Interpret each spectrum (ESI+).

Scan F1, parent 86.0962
41.0385 (I=16.2) (C3H5+ (C2H7N lost))
44.0494 (I=79.1) (C2H6N+ (C3H6 lost))
57.0574 (I=7.3)
69.0699 (I=44.7) (C5H9+ (NH3 lost))
86.0962 (I=100.0) (C5H12N+ precursor)
ID: Ion formula C5H12N+; adduct and structure open. Possibly formed in the source. Confidence 1.00. RT 349 s. Energy setting: 50.

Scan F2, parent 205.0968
74.0239 (I=2.8) (C2H4NO2+ (C9H9N lost))
91.0546 (I=2.6) (C7H7+ (C4H6N2O2 lost))
115.0544 (I=3.4) (C9H7+ (C2H6N2O2 lost))
117.0696 (I=3.1) (C9H9+ (C2H4N2O2 lost))
118.0649 (I=46.2) (C8H8N+ (C3H5NO2 lost))
130.0656 (I=5.5) (C9H8N+ indolylmethyl (quinolinium))
132.0807 (I=13.8) (C9H10N+ (C2H3NO2 lost))
142.0651 (I=6.5) (C10H8N+ (CH5NO2 lost))
143.0724 (I=9.1)
144.0807 (I=26.6) (C10H10N+ (CH3NO2 lost))
146.0599 (I=100.0) (C9H8NO+ (C2H5NO lost))
159.0914 (I=12.5) (C10H11N2+ tryptophan immonium)
170.0597 (I=10.9) (C11H8NO+ (H2O + NH3 lost))
188.0704 (I=73.7) (C11H10NO2+ (NH3 lost))
ID: Putatively Tryptophan (C11H12N2O2, [M+H]+): NC(Cc1c[nH]c2ccccc12)C(=O)O No standard was run, so an isomer is possible. Belongs to Organoheterocyclic compounds / Indoles and derivatives. RT 350 s. Energy setting: 50.

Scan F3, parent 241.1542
58.0651 (I=26.0) (C3H8N+ (C9H13NO3 lost))
70.0649 (I=3.5) (C4H8N+ (C8H13NO3 lost))
84.0806 (I=10.7) (C5H10N+ (C7H11NO3 lost))
98.0964 (I=2.1) (C6H12N+ (C6H9NO3 lost))
128.1070 (I=3.7) (C7H14NO+ (C5H7NO2 lost))
144.1013 (I=2.2) (C7H14NO2+ (C5H7NO lost))
196.0964 (I=5.7) (C10H14NO3+ (C2H7N lost))
241.1545 (I=100.0) (C12H21N2O3+ precursor)
ID: Ion formula C12H21N2O3+; adduct and structure open. Likely class: Carboxylic acids and derivatives. Confidence 1.00. RT 352 s. Energy setting: 50.
Candidates, with the chance of each: N,N-dimethyl-prolyl-proline, C[N+]1(C)CCCC1C(=O)N1CCCC1C(=O)O as [M]+ 0.30 | CN(C)CCC=CC(=O)N1CCCC1C(=O)O as [M+H]+ (in silico) 0.03 | something else 0.67

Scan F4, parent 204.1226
56.9598 (I=3.3)
60.0808 (I=10.9) (C3H10N+ (C6H8O4 lost))
64.9910 (I=2.8)
71.0661 (I=3.6)
85.0283 (I=100.0) (C4H5O2+ (C5H13NO2 lost))
138.0553 (I=3.5)
144.1029 (I=4.2)
145.0503 (I=4.4) (C6H9O4+ (C3H9N lost))
204.1239 (I=9.4) (C9H18NO4+ precursor)
ID: Ion formula C9H18NO4+; adduct and structure open. Likely class: Carboxylic acids and derivatives. Confidence 1.00. RT 350 s. Energy setting: 50.

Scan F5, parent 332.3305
58.0650 (I=44.1) (C3H8N+)
91.0541 (I=100.0) (C7H7+)
240.2683 (I=27.8) (C16H34N+ (C7H8 lost))
332.3307 (I=89.0) (C23H42N+ precursor)
ID: Benzyl-dimethyl-tetradecylammonium, CCCCCCCCCCCCCC[N+](C)(C)Cc1ccccc1 or a close isomer (C23H42N, [M]+). Likely class: Benzene and substituted derivatives. Confidence 0.97. RT 351 s. Energy setting: 50.
Candidates for C23H42N [M]+, with the chance of each: Benzyl-dimethyl-tetradecylammonium, CCCCCCCCCCCCCC[N+](C)(C)Cc1ccccc1 0.97 | something else 0.03

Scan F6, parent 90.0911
44.0494 (I=100.0) (C2H6N+ (C2H6O lost))
72.0808 (I=50.5) (C4H10N+ (H2O lost))
90.0914 (I=32.8) (C4H12NO+ precursor)
ID: C4H12NO+; most likely C4H11NO as [M+H]+. No structure assigned. Confidence 0.99. RT 348 s. Energy setting: 50.
Candidates for C4H11NO [M+H]+, with the chance of each: 2-(ethylamino)ethanol, CCNCCO 0.27 | Dimethylethanolamine, CN(C)CCO 0.25 | 3-(methylamino)propan-1-ol, CNCCCO 0.05 | something else 0.43

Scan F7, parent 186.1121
67.0542 (I=10.1) (C5H7+ (C4H9NO3 lost))
95.0494 (I=12.5) (C6H7O+ (C3H9NO2 lost))
100.9671 (I=8.6)
126.0913 (I=33.2) (C7H12NO+ (C2H4O2 lost))
168.1020 (I=16.3) (C9H14NO2+ (H2O lost))
186.1121 (I=100.0) (C9H16NO3+ precursor)
ID: Ion formula C9H16NO3+; adduct and structure open. Confidence 1.00. RT 346 s. Energy setting: 50.

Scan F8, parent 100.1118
52.9152 (I=13.9)
55.0543 (I=42.2) (C4H7+ (C2H7N lost))
83.0855 (I=41.6) (C6H11+ (NH3 lost))
100.1118 (I=100.0) (C6H14N+ precursor)
ID: Ion formula C6H14N+; adduct and structure open. Confidence 1.00. RT 352 s. Energy setting: 50.

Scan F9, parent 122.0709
42.0337 (I=57.8) (C2H4N+ (C4H4N2 lost))
81.0445 (I=64.1) (C4H5N2+ (C2H3N lost))
122.0710 (I=100.0) (C6H8N3+ precursor)
ID: Ion formula C6H8N3+; adduct and structure open. Confidence 0.99. RT 346 s. Energy setting: 50.

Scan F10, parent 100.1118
55.0542 (I=25.0) (C4H7+ (C2H7N lost))
79.8976 (I=12.5)
83.0855 (I=23.2) (C6H11+ (NH3 lost))
100.1120 (I=100.0) (C6H14N+ precursor)
ID: Ion formula C6H14N+; adduct and structure open. Confidence 1.00. RT 346 s. Energy setting: 50.

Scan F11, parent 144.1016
58.0651 (I=15.1) (C3H8N+ (C4H6O2 lost))
72.0807 (I=100.0) (C4H10N+ (C3H4O2 lost))
84.0445 (I=46.4) (C4H6NO+ (C3H8O lost))
86.0963 (I=20.5) (C5H12N+ (C2H2O2 lost))
118.0654 (I=54.6)
ID: Ion formula C7H14NO2+; adduct and structure open. Confidence 1.00. RT 353 s. Energy setting: 50.

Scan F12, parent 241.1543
58.0650 (I=26.1) (C3H8N+ (C9H13NO3 lost))
70.0653 (I=3.9) (C4H8N+ (C8H13NO3 lost))
82.0185 (I=2.1)
84.0805 (I=11.2) (C5H10N+ (C7H11NO3 lost))
128.1061 (I=3.1) (C7H14NO+ (C5H7NO2 lost))
196.0962 (I=5.2) (C10H14NO3+ (C2H7N lost))
241.1545 (I=100.0) (C12H21N2O3+ precursor)
ID: Ion formula C12H21N2O3+; adduct and structure open. Likely class: Carboxylic acids and derivatives. Confidence 1.00. RT 347 s. Energy setting: 50.
Candidates, with the chance of each: N,N-dimethyl-prolyl-proline, C[N+]1(C)CCCC1C(=O)N1CCCC1C(=O)O as [M]+ 0.30 | CN(C)CCC=CC(=O)N1CCCC1C(=O)O as [M+H]+ (in silico) 0.03 | something else 0.67

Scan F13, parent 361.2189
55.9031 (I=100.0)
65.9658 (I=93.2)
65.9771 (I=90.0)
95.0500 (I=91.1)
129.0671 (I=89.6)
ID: Not annotated. RT 348 s. Energy setting: 50.

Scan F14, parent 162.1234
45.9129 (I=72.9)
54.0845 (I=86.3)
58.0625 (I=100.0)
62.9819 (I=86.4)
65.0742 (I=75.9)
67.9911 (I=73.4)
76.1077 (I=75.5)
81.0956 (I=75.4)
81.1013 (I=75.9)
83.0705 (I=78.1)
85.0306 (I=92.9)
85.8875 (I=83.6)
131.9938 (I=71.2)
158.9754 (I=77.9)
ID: Not annotated. RT 348 s. Energy setting: 50.

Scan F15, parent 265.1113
54.0338 (I=2.0) (C3H4N+)
78.9738 (I=1.3)
80.0492 (I=2.0) (C5H6N+ (C7H11N3OS lost))
81.0446 (I=14.8) (C4H5N2+ (C8H12N2OS lost))
85.8868 (I=1.3)
113.0297 (I=1.3)
122.0711 (I=100.0) (C6H8N3+ (C6H9NOS lost))
144.0477 (I=28.1) (C6H10NOS+ (C6H7N3 lost))
164.8944 (I=1.5)
247.7257 (I=1.3)
ID: Thiamine, C12H17N4OS, [M]+, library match (level 2). SMILES Cc1ncc(C[n+]2csc(CCO)c2C)c(=N)[nH]1 A positional isomer or stereoisomer could give the same spectrum. Class: Organoheterocyclic compounds > Diazines. RT 350 s. Energy setting: 50.

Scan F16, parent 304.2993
58.0650 (I=35.1) (C3H8N+)
63.0126 (I=1.6)
91.0541 (I=100.0) (C7H7+)
118.0870 (I=2.0)
160.0954 (I=1.7)
198.1587 (I=1.6)
212.2373 (I=24.6) (C14H30N+ (C7H8 lost))
304.2996 (I=51.7) (C21H38N+ precursor)
ID: Ion formula C21H38N+; adduct and structure open. Confidence 1.00. RT 351 s. Energy setting: 50.

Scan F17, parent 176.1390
43.0178 (I=10.4) (C2H3O+ (C5H15N3O lost))
57.0333 (I=7.6) (C3H5O+ (C4H13N3O lost))
60.0807 (I=65.1) (C3H10N+ (C4H8N2O2 lost))
71.0490 (I=27.3) (C4H7O+ (C3H11N3O lost))
75.0441 (I=21.7) (C3H7O2+ (C4H11N3 lost))
85.0283 (I=100.0) (C4H5O2+ (C3H13N3 lost))
117.0547 (I=43.6)
118.0862 (I=90.4) (C5H12NO2+ (C2H6N2 lost))
ID: Best ion formula, uncertain: C7H18N3O2+. Confidence 0.57. RT 353 s. Energy setting: 50.
Candidates for C7H18N3O2 [M]+, with the chance of each: C[N+](C)(C)CC(O)CC(=O)NN (in silico) 0.14 | something else 0.86

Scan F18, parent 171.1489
46.0651 (I=97.3) (C2H8N+ (C7H11NO lost))
55.0542 (I=54.3) (C4H7+ (C5H12N2O lost))
72.0446 (I=100.0) (C3H6NO+ (C6H13N lost))
83.0851 (I=38.8) (C6H11+ (C3H8N2O lost))
89.0713 (I=55.6) (C3H9N2O+ (C6H10 lost))
161.0651 (I=32.9)
171.1498 (I=72.3) (C9H19N2O+ precursor)
ID: [M+H]+ of C9H18N2O: 3-Cyclohexyl-1,1-dimethylurea, CN(C)C(=O)NC1CCCCC1. Confidence 0.92. RT 353 s. Energy setting: 50.
Candidates for C9H18N2O [M+H]+, with the chance of each: 3-Cyclohexyl-1,1-dimethylurea, CN(C)C(=O)NC1CCCCC1 0.92 | something else 0.08

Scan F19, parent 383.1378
60.0809 (I=69.6) (C3H10N+)
67.0415 (I=69.2)
110.9729 (I=55.7)
111.0557 (I=70.4) (C5H7N2O+)
125.0159 (I=77.3) (C5H5N2S+)
154.0499 (I=67.6) (C7H8NO3+)
339.1486 (I=100.0) (C15H23N4O3S+ (CO2 lost))
ID: Ion formula C16H23N4O5S+; adduct and structure open. Likely class: Lactams. Confidence 0.96. RT 351 s. Energy setting: 50.

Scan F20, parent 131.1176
69.0700 (I=15.0) (C5H9+ (CH6N2O lost))
70.0655 (I=12.3) (C4H8N+ (C2H7NO lost))
86.0965 (I=26.8) (C5H12N+ (CH3NO lost))
88.0757 (I=21.1) (C4H10NO+ (C2H5N lost))
131.1177 (I=100.0) (C6H15N2O+ precursor)
ID: C6H15N2O+; most likely C6H14N2O as [M+H]+. No structure assigned. Confidence 0.90. RT 350 s. Energy setting: 50.
Candidates for C6H14N2O [M+H]+, with the chance of each: isoleucinamide, CCC(C)C(N)C(N)=O 0.15 | CC(C)CC(N)C(N)=O 0.04 | 2-(dimethylamino)butanamide, CCC(C(N)=O)N(C)C 0.04 | something else 0.77

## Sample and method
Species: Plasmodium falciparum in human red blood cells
Acquired on: Thermo Orbitrap Exploris 240
Dose: 41 µM
Time: 8 h
Material: red blood cells
Health: infected
Strain: PfD7-GFP
Run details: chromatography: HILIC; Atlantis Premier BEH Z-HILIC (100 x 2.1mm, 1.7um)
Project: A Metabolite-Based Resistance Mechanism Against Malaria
